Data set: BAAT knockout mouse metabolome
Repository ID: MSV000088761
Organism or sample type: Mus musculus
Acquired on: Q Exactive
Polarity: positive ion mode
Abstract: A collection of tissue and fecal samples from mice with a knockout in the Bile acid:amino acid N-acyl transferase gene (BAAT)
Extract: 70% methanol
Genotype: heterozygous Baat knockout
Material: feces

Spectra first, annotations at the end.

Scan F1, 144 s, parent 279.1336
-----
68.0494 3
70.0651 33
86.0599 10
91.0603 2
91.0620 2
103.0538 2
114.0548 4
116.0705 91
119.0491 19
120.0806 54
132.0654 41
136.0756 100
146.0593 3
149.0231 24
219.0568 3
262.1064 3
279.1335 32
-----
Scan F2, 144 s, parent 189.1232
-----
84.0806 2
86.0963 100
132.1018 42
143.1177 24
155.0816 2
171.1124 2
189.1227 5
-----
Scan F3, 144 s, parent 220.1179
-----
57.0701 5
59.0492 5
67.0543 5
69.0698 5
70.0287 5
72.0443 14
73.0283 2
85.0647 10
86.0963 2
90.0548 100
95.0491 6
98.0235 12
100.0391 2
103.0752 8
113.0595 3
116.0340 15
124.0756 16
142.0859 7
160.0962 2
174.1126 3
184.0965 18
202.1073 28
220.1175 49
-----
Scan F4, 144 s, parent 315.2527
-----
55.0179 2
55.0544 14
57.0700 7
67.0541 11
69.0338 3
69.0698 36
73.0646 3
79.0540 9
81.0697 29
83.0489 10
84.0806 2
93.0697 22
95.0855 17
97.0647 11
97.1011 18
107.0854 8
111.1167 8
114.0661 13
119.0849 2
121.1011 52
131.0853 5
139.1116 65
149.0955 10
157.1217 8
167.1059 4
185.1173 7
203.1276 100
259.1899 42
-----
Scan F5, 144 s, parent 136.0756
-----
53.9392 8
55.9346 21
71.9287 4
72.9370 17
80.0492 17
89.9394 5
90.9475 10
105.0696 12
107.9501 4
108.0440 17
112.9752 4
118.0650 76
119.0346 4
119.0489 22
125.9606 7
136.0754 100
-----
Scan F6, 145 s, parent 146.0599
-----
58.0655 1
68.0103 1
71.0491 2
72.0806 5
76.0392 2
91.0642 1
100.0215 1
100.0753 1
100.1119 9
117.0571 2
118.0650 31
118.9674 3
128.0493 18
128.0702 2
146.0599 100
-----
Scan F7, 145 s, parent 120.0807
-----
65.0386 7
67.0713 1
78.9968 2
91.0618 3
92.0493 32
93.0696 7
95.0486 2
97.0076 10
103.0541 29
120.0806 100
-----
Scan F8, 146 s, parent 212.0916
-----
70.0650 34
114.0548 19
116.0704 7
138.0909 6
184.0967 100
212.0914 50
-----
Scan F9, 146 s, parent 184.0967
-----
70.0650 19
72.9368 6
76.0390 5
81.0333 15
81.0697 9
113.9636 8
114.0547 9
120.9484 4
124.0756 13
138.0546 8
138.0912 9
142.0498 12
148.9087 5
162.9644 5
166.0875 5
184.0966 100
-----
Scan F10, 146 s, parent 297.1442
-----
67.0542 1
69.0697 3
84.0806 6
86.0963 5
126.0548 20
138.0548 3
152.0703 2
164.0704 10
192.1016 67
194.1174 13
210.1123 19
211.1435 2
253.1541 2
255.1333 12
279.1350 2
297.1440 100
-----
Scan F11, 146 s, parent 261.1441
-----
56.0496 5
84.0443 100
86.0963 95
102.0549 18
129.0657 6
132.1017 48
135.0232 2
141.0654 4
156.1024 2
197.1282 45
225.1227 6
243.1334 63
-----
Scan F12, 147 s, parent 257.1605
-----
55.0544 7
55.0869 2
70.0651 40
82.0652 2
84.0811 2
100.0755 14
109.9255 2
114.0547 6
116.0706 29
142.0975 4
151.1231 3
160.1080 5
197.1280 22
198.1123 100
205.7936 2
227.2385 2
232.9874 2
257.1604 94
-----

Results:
F1 (279.1336): [M+H]+ of C14H18N2O4. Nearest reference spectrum tyrosyl-proline, NC(Cc1ccc(O)cc1)C(=O)N1CCCC1C(=O)O; the fit is partial, so an isomer is as likely.
Assigned peaks: 70.0651: C4H8N+; 114.0548: C5H8NO2+ loss of C9H11NO2; 116.0705: C5H10NO2+ loss of C9H9NO2; 119.0491: C8H7O+ loss of C6H12N2O3; 120.0806: C8H10N+ loss of C6H9NO4; 132.0654: C5H10NO3+ loss of C9H9NO; 136.0756: C8H10NO+ loss of C6H9NO3; 262.1064: C14H16NO4+ loss of NH3; 279.1335: C14H19N2O4+ precursor
F2 (189.1232): Ion C8H17N2O3+, likely [M+H]+ of C8H16N2O3; structure open. Class: Carboxylic acids and derivatives.
Assigned peaks: 86.0963: C5H12N+ loss of C3H5NO3; 132.1018: C6H14NO2+ loss of C2H3NO; 143.1177: C7H15N2O+ loss of CH2O2; 189.1227: C8H17N2O3+ precursor
Chance of each structure for C8H16N2O3 [M+H]+: Gly-Ile, CCC(C)C(NC(=O)CN)C(=O)O, p=15%; Gly-Leu, CC(C)CC(NC(=O)CN)C(=O)O, p=12%; none of these, p=73%
F3 (220.1179): [M+H]+ of pantothenic acid (C9H17NO5); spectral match. CC(C)(CO)C(O)C(=O)NCCC(=O)O.
Assigned peaks: 57.0701: C4H9+ loss of C5H9NO5; 59.0492: C3H7O+ loss of C6H11NO4; 67.0543: C5H7+ loss of C4H11NO5; 69.0698: C5H9+ loss of C4H9NO5; 70.0287: C3H4NO+ loss of C6H14O4; 72.0443: C3H6NO+ loss of C6H12O4; 73.0283: C3H5O2+ loss of C6H13NO3; 85.0647: C5H9O+ loss of C4H9NO4; 86.0963: C5H12N+ loss of C4H6O5; 90.0548: C3H8NO2+ loss of C6H10O3; 95.0491: C6H7O+ loss of C3H11NO4; 98.0235: C4H4NO2+ loss of C5H14O3; 100.0391: C4H6NO2+ loss of C5H12O3; 103.0752: C5H11O2+ from *C(O)C(C)(C)CO; 113.0595: C6H9O2+ loss of C3H9NO3; 116.0340: C4H6NO3+ from *C(=O)NCCC(=O)O; 124.0756: C7H10NO+ loss of C2H8O4; 142.0859: C7H12NO2+ loss of C2H6O3; 160.0962: C7H14NO3+ from *CNC(=O)C(O)C(C)(C)CO; 174.1126: C8H16NO3+ loss of CH2O2; 184.0965: C9H14NO3+ loss of 2 H2O; 202.1073: C9H16NO4+ loss of H2O; 220.1175: C9H18NO5+ precursor
F4 (315.2527): [M+H]+ of Dibutyl sebacate (C18H34O4); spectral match. CCCCOC(=O)CCCCCCCCC(=O)OCCCC.
Assigned peaks: 55.0179: C3H3O+; 55.0544: C4H7+; 57.0700: C4H9+ from *CCCC; 67.0541: C5H7+; 69.0698: C5H9+; 73.0646: C4H9O+ from *OCCCC; 79.0540: C6H7+; 81.0697: C6H9+; 83.0489: C5H7O+; 93.0697: C7H9+; 95.0855: C7H11+; 97.0647: C6H9O+; 97.1011: C7H13+; 107.0854: C8H11+; 111.1167: C8H15+; 119.0849: C9H11+ loss of C9H24O4; 121.1011: C9H13+ loss of C9H22O4; 131.0853: C10H11+ loss of C8H24O4; 139.1116: C9H15O+ loss of C9H20O3; 149.0955: C10H13O+ loss of C8H22O3; 157.1217: C9H17O2+ from *CCCCC(=O)OCCCC; 167.1059: C10H15O2+ loss of C8H20O2; 185.1173: C10H17O3+ loss of C8H18O; 203.1276: C10H19O4+ loss of C8H16; 259.1899: C14H27O4+ from *OC(=O)CCCCCCCCC(=O)OCCCC
F5 (136.0756): The ion is C8H10NO+.
Assigned peaks: 80.0492: C5H6N+ loss of C3H4O; 108.0440: C6H6NO+ loss of C2H4; 118.0650: C8H8N+ loss of H2O; 119.0489: C8H7O+ loss of NH3; 136.0754: C8H10NO+ precursor
F6 (146.0599): The ion is C9H8NO+. May be an in-source fragment. (p = 1.00).
Assigned peaks: 118.0650: C8H8N+ loss of CO; 128.0493: C9H6N+ loss of H2O; 146.0599: C9H8NO+ precursor
F7 (120.0807): The ion is C8H10N+. (p = 1.00).
Assigned peaks: 65.0386: C5H5+ loss of C3H5N; 92.0493: C6H6N+ loss of C2H4; 93.0696: C7H9+ loss of HCN; 103.0541: C8H7+ loss of NH3; 120.0806: C8H10N+ precursor
F8 (212.0916): The ion is C10H14NO4+. Class: Carboxylic acids and derivatives.
Assigned peaks: 70.0650: C4H8N+ loss of C6H6O4; 114.0548: C5H8NO2+ loss of C5H6O2; 116.0704: C5H10NO2+ loss of C5H4O2; 138.0909: C8H12NO+ loss of C2H2O3; 184.0967: C9H14NO3+ loss of CO; 212.0914: C10H14NO4+ precursor
F9 (184.0967): The ion is C9H14NO3+. May be an in-source fragment.
Assigned peaks: 70.0650: C4H8N+ loss of C5H6O3; 76.0390: C2H6NO2+ loss of C7H8O; 81.0333: C5H5O+ loss of C4H9NO2; 81.0697: C6H9+ loss of C3H5NO3; 114.0547: C5H8NO2+ loss of C4H6O; 124.0756: C7H10NO+ loss of C2H4O2; 138.0546: C7H8NO2+ loss of C2H6O; 138.0912: C8H12NO+ loss of CH2O2; 142.0498: C6H8NO3+ loss of C3H6; 184.0966: C9H14NO3+ precursor
F10 (297.1442): Ion C14H21N2O5+, likely [M+H]+ of C14H20N2O5; structure open. Class: Carboxylic acids and derivatives. (p = 0.98).
Assigned peaks: 84.0806: C5H10N+; 86.0963: C5H12N+; 126.0548: C6H8NO2+ loss of C8H13NO3; 138.0548: C7H8NO2+ loss of C7H13NO3; 164.0704: C9H10NO2+ loss of C5H11NO3; 192.1016: C11H14NO2+ loss of C3H7NO3; 194.1174: C11H16NO2+ loss of C3H5NO3; 210.1123: C11H16NO3+ loss of C3H5NO2; 255.1333: C12H19N2O4+ loss of C2H2O; 297.1440: C14H21N2O5+ precursor
Chance of each structure for C14H20N2O5 [M+H]+: CC(=O)NC(CCCCn1cc(O)c(=O)cc1C)C(=O)O (in silico), p=7%; CC(=O)NC(CCCCn1ccc(=O)c(O)c1C)C(=O)O (in silico), p=5%; CC(=O)NC(CCCCNCC(=O)c1ccco1)C(=O)O (in silico), p=4%; none of these, p=84%
F11 (261.1441): Ion C11H21N2O5+, likely [M+H]+ of C11H20N2O5; structure open. Class: Carboxylic acids and derivatives.
Assigned peaks: 56.0496: C3H6N+; 84.0443: C4H6NO+ loss of C7H15NO4; 86.0963: C5H12N+ loss of C6H9NO5; 102.0549: C4H8NO2+ loss of C7H13NO3; 129.0657: C5H9N2O2+ loss of C6H12O3; 132.1017: C6H14NO2+ loss of C5H7NO3; 197.1282: C10H17N2O2+ loss of CH2O2 + H2O; 225.1227: C11H17N2O3+ loss of 2 H2O; 243.1334: C11H19N2O4+ loss of H2O
Chance of each structure for C11H20N2O5 [M+H]+: glutamylisoleucine, CCC(C)C(NC(=O)C(N)CCC(=O)O)C(=O)O, p=43%; Glu-Leu, CC(C)CC(NC(=O)C(N)CCC(=O)O)C(=O)O, p=3%; gamma-Glu-Ile, CCC(C)C(NC(=O)CCC(N)C(=O)O)C(=O)O, p=3%; none of these, p=51%
F12 (257.1605): Ion C11H21N4O3+, likely [M+H]+ of C11H20N4O3; structure open. Class: Carboxylic acids and derivatives.
Assigned peaks: 55.0544: C4H7+; 70.0651: C4H8N+ loss of C7H13N3O3; 100.0755: C5H10NO+ loss of C6H11N3O2; 114.0547: C5H8NO2+ loss of C6H13N3O; 116.0706: C5H10NO2+ loss of C6H11N3O; 142.0975: C6H12N3O+ loss of C5H9NO2; 160.1080: C6H14N3O2+ loss of C5H7NO; 197.1280: C10H17N2O2+ loss of CH4N2O; 198.1123: C10H16NO3+ loss of CH5N3; 257.1604: C11H21N4O3+ precursor
Chance of each structure for C11H20N4O3 [M+H]+: N=C(N)NCCCCC(=O)N1CCCC1C(=O)O (in silico), p=20%; none of these, p=80%
